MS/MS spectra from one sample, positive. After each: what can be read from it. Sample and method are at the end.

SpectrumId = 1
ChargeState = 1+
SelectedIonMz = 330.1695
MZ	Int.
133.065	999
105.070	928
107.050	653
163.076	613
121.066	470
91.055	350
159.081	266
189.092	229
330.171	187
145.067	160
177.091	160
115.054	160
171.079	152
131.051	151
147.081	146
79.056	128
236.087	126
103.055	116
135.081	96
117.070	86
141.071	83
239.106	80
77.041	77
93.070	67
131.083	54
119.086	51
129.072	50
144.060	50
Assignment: Level 3: C19H20O4 | [M+NH4]+ | 2,2`-{Methylenebis[(4,1-phenylene)oxymethylene]}bis(oxirane) or isomer | c1cc(OCC2CO2)ccc1Cc1ccc(OCC2CO2)cc1. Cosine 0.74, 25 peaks. Retention 633 s.
Peaks:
  91.055 = C7H7+
  93.070 = C7H9+
  103.055 = C8H7+
  107.050 = C7H7O+
  115.054 = C9H7+
  117.070 = C9H9+
  119.086 = C9H11+
  121.066 = C8H9O+
  133.065 = C9H9O+ (loss of C10H15NO3)
  141.071 = C11H9+ (loss of C8H15NO4)
  147.081 = C10H11O+ (loss of C9H13NO3)
  159.081 = C11H11O+ (loss of C8H13NO3)
  163.076 = C10H11O2+ (loss of C9H13NO2)
  171.079 = C12H11O+ (loss of C7H13NO3)
  189.092 = C12H13O2+ (loss of C7H11NO2)
  239.106 = C16H15O2+ (loss of C3H9NO2)
  330.171 = C19H24NO4+ precursor

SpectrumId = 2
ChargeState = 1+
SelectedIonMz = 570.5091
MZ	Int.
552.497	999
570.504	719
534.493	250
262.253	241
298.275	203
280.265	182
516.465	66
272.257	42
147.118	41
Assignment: The ion is C34H68NO5+. (p = 1.00). Retention 636 s.
Peaks:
  147.118 = C11H15+
  262.253 = C18H32N+
  272.257 = C16H34NO2+
  280.265 = C18H34NO+
  298.275 = C18H36NO2+
  516.465 = C30H62NO5+ (loss of C4H6)
  534.493 = C34H64NO3+ (loss of 2 H2O)
  552.497 = C34H66NO4+ (loss of H2O)
  570.504 = C34H68NO5+ precursor

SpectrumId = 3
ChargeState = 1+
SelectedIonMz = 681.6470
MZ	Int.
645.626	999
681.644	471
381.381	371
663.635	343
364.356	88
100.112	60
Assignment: The ion is C42H85N2O4+. Likely class: Fatty Acyls. (p = 0.98). Retention 635 s.
Peaks:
  100.112 = C6H14N+
  364.356 = C24H46NO+
  381.381 = C24H49N2O+
  645.626 = C42H81N2O2+ (loss of 2 H2O)
  663.635 = C42H83N2O3+ (loss of H2O)
  681.644 = C42H85N2O4+ precursor

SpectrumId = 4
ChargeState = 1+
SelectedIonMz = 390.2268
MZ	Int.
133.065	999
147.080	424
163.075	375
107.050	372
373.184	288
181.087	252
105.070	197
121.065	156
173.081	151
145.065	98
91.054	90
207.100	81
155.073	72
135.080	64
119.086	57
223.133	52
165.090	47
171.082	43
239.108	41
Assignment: The ion is C22H32NO5+. (p = 0.99). Retention 641 s.
Peaks:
  91.054 = C7H7+
  105.070 = C8H9+
  107.050 = C7H7O+
  119.086 = C9H11+
  121.065 = C8H9O+
  133.065 = C9H9O+
  135.080 = C9H11O+
  145.065 = C10H9O+
  147.080 = C10H11O+
  163.075 = C10H11O2+
  165.090 = C10H13O2+
  171.082 = C12H11O+
  173.081 = C8H13O4+
  181.087 = C10H13O3+
  207.100 = C12H15O3+ (loss of C10H17NO2)
  223.133 = C13H19O3+ (loss of C9H13NO2)

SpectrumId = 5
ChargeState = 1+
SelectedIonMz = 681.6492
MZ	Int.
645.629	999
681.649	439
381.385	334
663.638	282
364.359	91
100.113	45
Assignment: The ion is C42H85N2O4+. Likely class: Fatty Acyls. (p = 0.98). Retention 639 s.
Peaks:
  100.113 = C6H14N+
  364.359 = C24H46NO+
  381.385 = C24H49N2O+
  645.629 = C42H81N2O2+ (loss of 2 H2O)
  663.638 = C42H83N2O3+ (loss of H2O)
  681.649 = C42H85N2O4+ precursor

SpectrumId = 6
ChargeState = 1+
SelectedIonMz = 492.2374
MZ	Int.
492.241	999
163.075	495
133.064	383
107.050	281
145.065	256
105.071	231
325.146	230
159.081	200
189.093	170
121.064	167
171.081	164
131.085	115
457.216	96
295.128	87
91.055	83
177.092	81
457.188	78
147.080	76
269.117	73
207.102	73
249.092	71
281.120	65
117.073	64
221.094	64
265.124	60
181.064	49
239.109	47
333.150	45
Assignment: The ion is C29H34NO6+. (p = 0.99). Retention 633 s.
Peaks:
  91.055 = C7H7+
  105.071 = C8H9+
  107.050 = C7H7O+
  121.064 = C8H9O+
  131.085 = C10H11+
  133.064 = C9H9O+
  145.065 = C10H9O+
  147.080 = C10H11O+
  159.081 = C11H11O+
  163.075 = C10H11O2+
  171.081 = C12H11O+
  177.092 = C11H13O2+
  181.064 = C13H9O+
  189.093 = C12H13O2+
  207.102 = C12H15O3+
  221.094 = C16H13O+
  239.109 = C16H15O2+
  249.092 = C17H13O2+
  265.124 = C18H17O2+
  269.117 = C17H17O3+
  333.150 = C22H21O3+ (loss of C7H13NO3)
  492.241 = C29H34NO6+ precursor

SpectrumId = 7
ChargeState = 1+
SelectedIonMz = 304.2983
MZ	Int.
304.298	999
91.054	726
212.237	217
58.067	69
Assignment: [M]+ of C21H38N: Benzododecinium, CCCCCCCCCCCC[N+](C)(C)Cc1ccccc1, or an isomer much like it. Likely class: Benzene and substituted derivatives. (p = 0.96). Retention 635 s.
Candidates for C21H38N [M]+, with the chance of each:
  Benzododecinium, CCCCCCCCCCCC[N+](C)(C)Cc1ccccc1: 0.48
  not listed: 0.52
Peaks:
  58.067 = C3H8N+
  91.054 = C7H7+
  212.237 = C14H30N+ (loss of C7H8)
  304.298 = C21H38N+ precursor

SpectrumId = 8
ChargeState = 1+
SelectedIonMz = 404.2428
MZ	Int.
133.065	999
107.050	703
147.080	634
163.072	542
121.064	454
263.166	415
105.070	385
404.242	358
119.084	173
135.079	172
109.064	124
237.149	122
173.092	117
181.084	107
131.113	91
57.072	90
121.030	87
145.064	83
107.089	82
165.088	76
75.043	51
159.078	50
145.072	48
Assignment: The ion is C23H34NO5+. (p = 0.98). Retention 640 s.
Peaks:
  75.043 = C3H7O2+
  105.070 = C8H9+
  107.050 = C7H7O+
  109.064 = C7H9O+
  119.084 = C9H11+
  121.064 = C8H9O+
  133.065 = C9H9O+
  145.064 = C10H9O+
  147.080 = C10H11O+
  237.149 = C14H21O3+ (loss of C9H13NO2)
  263.166 = C16H23O3+ (loss of C7H11NO2)
  404.242 = C23H34NO5+ precursor

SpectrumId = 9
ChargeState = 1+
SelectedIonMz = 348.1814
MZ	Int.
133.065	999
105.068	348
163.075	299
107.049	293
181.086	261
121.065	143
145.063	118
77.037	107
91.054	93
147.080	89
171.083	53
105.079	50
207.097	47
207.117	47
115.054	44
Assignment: The ion is C19H26NO5+. (p = 1.00). Retention 637 s.
Peaks:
  77.037 = C6H5+
  91.054 = C7H7+
  105.068 = C8H9+
  107.049 = C7H7O+
  115.054 = C9H7+
  121.065 = C8H9O+
  133.065 = C9H9O+
  145.063 = C10H9O+
  147.080 = C10H11O+
  163.075 = C10H11O2+ (loss of C9H15NO3)
  181.086 = C10H13O3+ (loss of C9H13NO2)
  207.117 = C16H15+ (loss of C3H11NO5)

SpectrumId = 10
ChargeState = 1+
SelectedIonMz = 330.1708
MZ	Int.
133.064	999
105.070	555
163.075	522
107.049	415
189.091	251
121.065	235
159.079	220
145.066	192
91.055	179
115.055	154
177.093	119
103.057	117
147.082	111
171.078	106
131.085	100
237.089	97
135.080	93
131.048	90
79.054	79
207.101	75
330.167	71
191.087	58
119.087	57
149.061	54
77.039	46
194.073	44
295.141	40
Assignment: Level 3: C19H20O4 | [M+NH4]+ | 2,2`-{Methylenebis[(4,1-phenylene)oxymethylene]}bis(oxirane) or isomer | c1cc(OCC2CO2)ccc1Cc1ccc(OCC2CO2)cc1. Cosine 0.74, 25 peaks. Retention 637 s.
Peaks:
  77.039 = C6H5+
  79.054 = C6H7+
  91.055 = C7H7+
  107.049 = C7H7O+
  115.055 = C9H7+
  119.087 = C9H11+
  121.065 = C8H9O+
  133.064 = C9H9O+ (loss of C10H15NO3)
  145.066 = C10H9O+ (loss of C9H15NO3)
  159.079 = C11H11O+ (loss of C8H13NO3)
  163.075 = C10H11O2+ (loss of C9H13NO2)
  189.091 = C12H13O2+ (loss of C7H11NO2)
  237.089 = C16H13O2+ (loss of C3H11NO2)
  330.167 = C19H24NO4+ precursor

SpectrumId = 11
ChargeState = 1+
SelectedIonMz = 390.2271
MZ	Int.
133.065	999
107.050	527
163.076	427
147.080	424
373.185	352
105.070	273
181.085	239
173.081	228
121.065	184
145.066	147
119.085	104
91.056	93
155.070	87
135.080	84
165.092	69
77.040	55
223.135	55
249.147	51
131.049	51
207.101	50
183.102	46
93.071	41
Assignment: The ion is C22H32NO5+. (p = 0.99). Retention 637 s.
Peaks:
  77.040 = C6H5+
  91.056 = C7H7+
  93.071 = C7H9+
  105.070 = C8H9+
  107.050 = C7H7O+
  119.085 = C9H11+
  121.065 = C8H9O+
  131.049 = C9H7O+
  133.065 = C9H9O+
  135.080 = C9H11O+
  145.066 = C10H9O+
  147.080 = C10H11O+
  155.070 = C8H11O3+
  163.076 = C10H11O2+
  165.092 = C10H13O2+
  173.081 = C8H13O4+
  181.085 = C10H13O3+
  183.102 = C10H15O3+
  207.101 = C12H15O3+ (loss of C10H17NO2)
  249.147 = C15H21O3+ (loss of C7H11NO2)

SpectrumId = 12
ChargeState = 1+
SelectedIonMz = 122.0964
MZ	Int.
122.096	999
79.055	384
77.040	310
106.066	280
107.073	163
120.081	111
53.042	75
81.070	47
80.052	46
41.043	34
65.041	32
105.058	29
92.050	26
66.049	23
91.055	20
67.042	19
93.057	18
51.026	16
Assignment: Likely formula C8H11N ([M+H]+, ion C8H12N+). Likely class: Pyridines and derivatives. (p = 0.99). Retention 635 s.
Candidates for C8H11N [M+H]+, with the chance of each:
  2,4,6-Trimethylpyridine, Cc1cc(C)nc(C)c1: 0.15
  2,3,6-trimethylpyridine, Cc1ccc(C)c(C)n1: 0.06
  2,3,5-Trimethylpyridine, Cc1cnc(C)c(C)c1: 0.04
  not listed: 0.75
Peaks:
  77.040 = C6H5+ (loss of C2H7N)
  79.055 = C6H7+ (loss of C2H5N)
  81.070 = C6H9+ (loss of C2H3N)
  91.055 = C7H7+ (loss of CH5N)
  92.050 = C6H6N+ (loss of C2H6)
  106.066 = C7H8N+ (loss of CH4)
  122.096 = C8H12N+ precursor

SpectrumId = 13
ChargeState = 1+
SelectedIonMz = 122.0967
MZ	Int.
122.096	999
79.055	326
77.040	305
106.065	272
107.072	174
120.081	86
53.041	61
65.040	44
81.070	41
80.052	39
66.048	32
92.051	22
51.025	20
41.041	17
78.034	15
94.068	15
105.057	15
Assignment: Likely formula C8H11N ([M+H]+, ion C8H12N+). Likely class: Pyridines and derivatives. (p = 0.99). Retention 642 s.
Candidates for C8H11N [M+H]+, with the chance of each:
  2,4,6-Trimethylpyridine, Cc1cc(C)nc(C)c1: 0.15
  2,3,6-trimethylpyridine, Cc1ccc(C)c(C)n1: 0.06
  2,3,5-Trimethylpyridine, Cc1cnc(C)c(C)c1: 0.04
  not listed: 0.75
Peaks:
  65.040 = C5H5+ (loss of C3H7N)
  77.040 = C6H5+ (loss of C2H7N)
  78.034 = C5H4N+ (loss of C3H8)
  79.055 = C6H7+ (loss of C2H5N)
  81.070 = C6H9+ (loss of C2H3N)
  92.051 = C6H6N+ (loss of C2H6)
  106.065 = C7H8N+ (loss of CH4)
  122.096 = C8H12N+ precursor

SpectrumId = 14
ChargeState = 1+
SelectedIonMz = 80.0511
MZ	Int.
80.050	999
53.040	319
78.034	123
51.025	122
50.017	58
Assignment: The ion is C5H6N+. Likely class: Pyridines and derivatives. (p = 0.91). Retention 633 s.
Peaks:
  51.025 = C4H3+ (loss of CH3N)
  53.040 = C4H5+ (loss of HCN)
  80.050 = C5H6N+ precursor

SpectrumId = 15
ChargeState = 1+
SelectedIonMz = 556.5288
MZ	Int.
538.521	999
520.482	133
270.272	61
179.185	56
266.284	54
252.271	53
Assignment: Level 3: related to Cer 32:0;O2, with +C2H4O (+44.0262 Da). Likely C34H69NO4, observed as [M+H]+. The scaffold is a hypothesis. Retention 644 s.
Peaks:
  252.271 = C17H34N+
  538.521 = C34H68NO3+ (loss of H2O)

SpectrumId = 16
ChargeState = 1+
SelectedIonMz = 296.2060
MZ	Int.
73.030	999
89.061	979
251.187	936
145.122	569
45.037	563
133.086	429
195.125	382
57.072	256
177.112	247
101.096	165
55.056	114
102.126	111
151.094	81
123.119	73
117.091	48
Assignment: The ion is C13H30NO6+. (p = 0.93). Retention 642 s.
Peaks:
  73.030 = C3H5O2+
  89.061 = C4H9O2+
  101.096 = C6H13O+ (loss of C7H17NO5)
  117.091 = C6H13O2+ (loss of C7H17NO4)
  133.086 = C6H13O3+ (loss of C7H17NO3)
  145.122 = C8H17O2+ (loss of C5H13NO4)
  177.112 = C8H17O4+ (loss of C5H13NO2)
  251.187 = C12H27O5+ (loss of CH3NO)

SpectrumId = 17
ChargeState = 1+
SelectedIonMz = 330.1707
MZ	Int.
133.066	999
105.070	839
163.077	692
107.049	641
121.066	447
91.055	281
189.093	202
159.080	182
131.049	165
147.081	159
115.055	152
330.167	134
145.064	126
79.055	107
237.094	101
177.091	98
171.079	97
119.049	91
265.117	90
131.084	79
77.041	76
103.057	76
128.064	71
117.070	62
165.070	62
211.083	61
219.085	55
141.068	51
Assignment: Level 3: C19H20O4 | [M+NH4]+ | 2,2`-{Methylenebis[(4,1-phenylene)oxymethylene]}bis(oxirane) or isomer | c1cc(OCC2CO2)ccc1Cc1ccc(OCC2CO2)cc1. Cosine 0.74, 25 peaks. Retention 636 s.
Peaks:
  79.055 = C6H7+
  91.055 = C7H7+
  107.049 = C7H7O+
  115.055 = C9H7+
  117.070 = C9H9+
  121.066 = C8H9O+
  133.066 = C9H9O+ (loss of C10H15NO3)
  141.068 = C11H9+ (loss of C8H15NO4)
  145.064 = C10H9O+ (loss of C9H15NO3)
  147.081 = C10H11O+ (loss of C9H13NO3)
  159.080 = C11H11O+ (loss of C8H13NO3)
  163.077 = C10H11O2+ (loss of C9H13NO2)
  165.070 = C13H9+ (loss of C6H15NO4)
  171.079 = C12H11O+ (loss of C7H13NO3)
  330.167 = C19H24NO4+ precursor

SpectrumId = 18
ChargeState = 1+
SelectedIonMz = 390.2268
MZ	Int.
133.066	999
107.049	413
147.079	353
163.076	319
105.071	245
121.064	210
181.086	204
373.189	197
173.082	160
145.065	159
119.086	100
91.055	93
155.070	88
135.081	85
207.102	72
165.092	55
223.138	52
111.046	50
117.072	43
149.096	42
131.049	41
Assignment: The ion is C22H32NO5+. (p = 0.99). Retention 634 s.
Peaks:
  91.055 = C7H7+
  105.071 = C8H9+
  107.049 = C7H7O+
  119.086 = C9H11+
  121.064 = C8H9O+
  131.049 = C9H7O+
  133.066 = C9H9O+
  135.081 = C9H11O+
  145.065 = C10H9O+
  147.079 = C10H11O+
  149.096 = C10H13O+
  155.070 = C8H11O3+
  163.076 = C10H11O2+
  165.092 = C10H13O2+
  173.082 = C8H13O4+
  181.086 = C10H13O3+
  207.102 = C12H15O3+ (loss of C10H17NO2)

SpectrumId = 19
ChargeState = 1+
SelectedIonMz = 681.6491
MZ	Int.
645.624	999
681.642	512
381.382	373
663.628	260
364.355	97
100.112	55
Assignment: Likely formula C42H84N2O4 ([M+H]+, ion C42H85N2O4+). Likely class: Fatty Acyls. (p = 0.98). Retention 637 s.
Candidates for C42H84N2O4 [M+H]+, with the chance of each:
  CCCCCCC(O)CCCCCCCCCCC(=O)NCCCCCCNC(=O)CCCCCCCCCCC(O)CCCCCC: 0.30
  CCCCCCCCC(O)CCCCCCCCC(=O)NCCCCCCNC(=O)CCCCCCCCC(O)CCCCCCCC: 0.05
  not listed: 0.65
Peaks:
  100.112 = C6H14N+
  364.355 = C24H46NO+
  381.382 = C24H49N2O+
  645.624 = C42H81N2O2+ (loss of 2 H2O)
  681.642 = C42H85N2O4+ precursor

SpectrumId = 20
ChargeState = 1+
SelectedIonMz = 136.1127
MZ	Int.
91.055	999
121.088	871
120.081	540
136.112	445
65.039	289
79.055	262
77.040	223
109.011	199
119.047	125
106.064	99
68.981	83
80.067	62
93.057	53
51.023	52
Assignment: The ion is C9H14N+. (p = 1.00). Retention 640 s.
Peaks:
  51.023 = C4H3+ (loss of C5H11N)
  65.039 = C5H5+ (loss of C4H9N)
  77.040 = C6H5+ (loss of C3H9N)
  79.055 = C6H7+ (loss of C3H7N)
  91.055 = C7H7+ (loss of C2H7N)
  106.064 = C7H8N+ (loss of C2H6)
  120.081 = C8H10N+ (loss of CH4)
  136.112 = C9H14N+ precursor

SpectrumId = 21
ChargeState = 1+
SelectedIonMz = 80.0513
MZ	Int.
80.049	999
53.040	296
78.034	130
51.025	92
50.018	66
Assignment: The ion is C5H6N+. Likely class: Pyridines and derivatives. (p = 0.91). Retention 642 s.
Peaks:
  53.040 = C4H5+ (loss of HCN)
  80.049 = C5H6N+ precursor

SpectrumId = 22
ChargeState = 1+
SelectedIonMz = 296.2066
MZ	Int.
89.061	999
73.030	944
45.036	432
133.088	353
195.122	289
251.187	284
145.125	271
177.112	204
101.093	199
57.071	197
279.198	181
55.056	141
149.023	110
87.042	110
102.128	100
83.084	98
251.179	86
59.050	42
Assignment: The ion is C13H30NO6+. (p = 0.93). Retention 637 s.
Peaks:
  57.071 = C4H9+
  59.050 = C3H7O+
  73.030 = C3H5O2+
  83.084 = C6H11+
  89.061 = C4H9O2+
  177.112 = C8H17O4+ (loss of C5H13NO2)
  195.122 = C8H19O5+ (loss of C5H11NO)
  251.187 = C12H27O5+ (loss of CH3NO)

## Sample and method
Source given for the study: unidentified soil organisms
MS platform: TripleTOF 5600
Method: positive mode, TripleTOF 5600
Material: soil
Data set: Nitrogen deposition soil samples
Accession: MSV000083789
